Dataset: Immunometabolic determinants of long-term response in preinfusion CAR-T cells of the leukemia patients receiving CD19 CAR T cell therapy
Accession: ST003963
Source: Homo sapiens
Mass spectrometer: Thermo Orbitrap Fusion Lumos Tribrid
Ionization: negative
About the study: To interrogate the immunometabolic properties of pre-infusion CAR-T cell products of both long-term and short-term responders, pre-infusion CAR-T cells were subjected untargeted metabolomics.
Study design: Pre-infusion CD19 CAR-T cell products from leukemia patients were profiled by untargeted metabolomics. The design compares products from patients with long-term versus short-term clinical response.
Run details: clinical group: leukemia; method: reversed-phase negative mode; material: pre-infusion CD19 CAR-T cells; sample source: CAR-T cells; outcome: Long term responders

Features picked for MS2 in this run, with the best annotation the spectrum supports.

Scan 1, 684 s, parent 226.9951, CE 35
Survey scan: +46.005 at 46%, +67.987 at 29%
68.995 9 [CF3-]; 92.995 92 [C3F3-]; 116.995 15 [C5F3-]; 118.992 5; 119.011 6 [C5H2F3-]; 120.079 5; 135.006 5; 137.011 6; 140.995 8; 142.992 100 [C4F5- loss of CH2F2O2]; 147.057 5; 149.952 6; 162.998 75 [C4HF6- loss of CHFO2]; 166.992 8 [C3HF6O- loss of C2HFO]; 178.992 9; 183.004 34 [C4H2F7- loss of CO2]; 186.999 14; 197.984 7; 203.165 5; 207.005 10; 226.994 16 [precursor]
Which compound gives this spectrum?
C5H2F7O2-; most likely C5H3F7O2 as [M-H]-. No structure assigned. Estimated probability 0.96.
Possible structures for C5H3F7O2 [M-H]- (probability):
2,2,4,4,5,5,5-heptafluoropentanoic acid, O=C(O)C(F)(F)CC(F)(F)C(F)(F)F 37%
3,3,4,4,5,5,5-heptafluoropentanoic acid, O=C(O)CC(F)(F)C(F)(F)C(F)(F)F 14%
2,2,3,3,4,4,5-heptafluoropentanoic acid, O=C(O)C(F)(F)C(F)(F)C(F)(F)CF 5%
2,2,3,3,4,5,5-heptafluoropentanoic acid, O=C(O)C(F)(F)C(F)(F)C(F)C(F)F 4%
other 40%

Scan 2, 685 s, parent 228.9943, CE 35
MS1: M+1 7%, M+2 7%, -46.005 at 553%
68.995 47 [CF3-]; 92.995 4 [C3F3-]; 112.985 100 [C2F3O2-]; 132.991 3; 182.988 23 [C3HF6O2- loss of CH2O2]
Best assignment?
Ion formula C4H3F6O4-; adduct and structure open. Class: Organooxygen compounds. Estimated probability 0.99.

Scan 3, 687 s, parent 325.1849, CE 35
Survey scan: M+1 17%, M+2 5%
170.004 1; 183.011 42 [C8H7O3S-]; 184.019 2; 197.027 1; 198.035 2; 216.989 1; 264.989 1; 304.983 1; 325.183 100 [precursor]
Identity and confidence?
C18H29O3S-; most likely C18H30O3S as [M-H]-. No structure assigned. Class: Benzene and substituted derivatives. Estimated probability 0.99.
Possible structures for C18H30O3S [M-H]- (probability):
4-dodecan-3-ylbenzenesulfonic acid, CCCCCCCCCC(CC)c1ccc(S(=O)(=O)O)cc1 17%
4-dodecan-6-ylbenzenesulfonic acid, CCCCCCC(CCCCC)c1ccc(S(=O)(=O)O)cc1 12%
4-dodecan-2-ylbenzenesulfonic acid, CCCCCCCCCCC(C)c1ccc(S(=O)(=O)O)cc1 6%
Dodecylbenzenesulfonic acid, CCCCCCCCCCCCc1ccc(S(=O)(=O)O)cc1 5%
other 60%

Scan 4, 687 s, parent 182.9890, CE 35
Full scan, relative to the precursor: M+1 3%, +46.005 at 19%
68.995 100 [CF3-]; 112.985 81 [C2F3O2- loss of CHF3]; 116.995 2
Best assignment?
Ion formula C3HF6O2-; adduct and structure open. Estimated probability 1.00.

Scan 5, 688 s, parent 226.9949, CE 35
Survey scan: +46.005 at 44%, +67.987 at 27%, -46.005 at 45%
63.008 5; 68.996 5 [CF3-]; 75.105 5; 86.099 5; 92.995 94 [C3F3-]; 116.995 16 [C5F3-]; 123.008 7; 140.995 6; 142.992 100 [C4F5- loss of CH2F2O2]; 153.006 4; 162.999 65 [C4HF6- loss of CHFO2]; 166.993 5 [C3HF6O- loss of C2HFO]; 178.993 14 [C4HF6O- loss of CHFO]; 183.004 28 [C4H2F7- loss of CO2]; 186.999 15; 206.987 9 [C5HF6O2- loss of HF]; 207.006 6; 226.994 19 [precursor]
Best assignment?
Ion formula C5H2F7O2-; adduct and structure open. Estimated probability 0.97.

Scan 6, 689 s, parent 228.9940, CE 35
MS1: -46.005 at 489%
68.995 48 [CF3-]; 92.995 4; 112.985 100 [C2F3O2-]; 132.991 3; 182.988 25 [C3HF6O2- loss of CH2O2]
What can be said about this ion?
Ion formula C4H3F6O4-; adduct and structure open. Class: Organooxygen compounds. Estimated probability 0.99.

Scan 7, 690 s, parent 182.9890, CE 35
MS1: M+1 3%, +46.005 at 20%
68.995 100 [CF3-]; 112.985 80 [C2F3O2- loss of CHF3]
Identity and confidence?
Ion formula C3HF6O2-; adduct and structure open. Estimated probability 1.00.

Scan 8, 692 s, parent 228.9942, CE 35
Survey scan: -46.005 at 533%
68.995 48 [CF3-]; 92.995 5 [C3F3-]; 112.985 100 [C2F3O2-]; 132.991 3; 142.992 2; 182.988 23 [C3HF6O2- loss of CH2O2]; 208.984 2; 228.991 2 [precursor]
What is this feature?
Ion formula C4H3F6O4-; adduct and structure open. Class: Organooxygen compounds. Estimated probability 0.99.

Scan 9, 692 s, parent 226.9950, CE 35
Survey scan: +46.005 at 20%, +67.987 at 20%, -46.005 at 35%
68.894 4; 68.995 9 [CF3-]; 92.995 88 [C3F3-]; 97.066 5; 109.017 7; 116.995 8 [C5F3-]; 123.009 6; 131.865 4; 140.995 12; 142.992 100 [C4F5- loss of CH2F2O2]; 155.012 4; 158.988 5 [C4F5O- loss of CH2F2O]; 162.999 68 [C4HF6- loss of CHFO2]; 166.992 7 [C3HF6O- loss of C2HFO]; 178.992 12 [C4HF6O- loss of CHFO]; 183.004 31 [C4H2F7- loss of CO2]; 186.999 8; 206.987 11 [C5HF6O2- loss of HF]; 207.006 5; 226.995 18 [precursor]
Which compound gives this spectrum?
Ion formula C5H2F7O2-; adduct and structure open. Estimated probability 0.97.

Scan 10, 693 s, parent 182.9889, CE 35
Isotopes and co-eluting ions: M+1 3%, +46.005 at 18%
68.995 100 [CF3-]; 112.985 88 [C2F3O2- loss of CHF3]; 116.995 2
Which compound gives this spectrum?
Ion formula C3HF6O2-; adduct and structure open. Estimated probability 1.00.

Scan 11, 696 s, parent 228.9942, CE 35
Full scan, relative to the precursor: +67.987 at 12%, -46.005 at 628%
68.995 48 [CF3-]; 92.995 6 [C3F3-]; 100.933 2; 112.985 100 [C2F3O2-]; 132.991 3; 142.992 2; 182.988 23 [C3HF6O2- loss of CH2O2]; 228.991 3 [precursor]
What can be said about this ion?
Ion formula C4H3F6O4-; adduct and structure open. Class: Organooxygen compounds. Estimated probability 0.99.

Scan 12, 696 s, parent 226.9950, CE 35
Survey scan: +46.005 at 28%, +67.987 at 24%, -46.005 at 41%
68.995 6 [CF3-]; 70.993 4 [C3FO-]; 92.995 81 [C3F3-]; 94.993 4; 95.013 5; 107.949 4; 109.017 6; 116.995 9 [C5F3-]; 123.008 9; 128.995 3; 137.011 5; 140.995 7; 142.992 100 [C4F5- loss of CH2F2O2]; 153.006 4; 162.998 54 [C4HF6- loss of CHFO2]; 166.992 4; 178.992 10; 183.004 28 [C4H2F7- loss of CO2]; 186.999 7; 206.987 10; 207.006 4; 226.993 13 [precursor]
What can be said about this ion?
Ion formula C5H2F7O2-; adduct and structure open. Estimated probability 0.97.
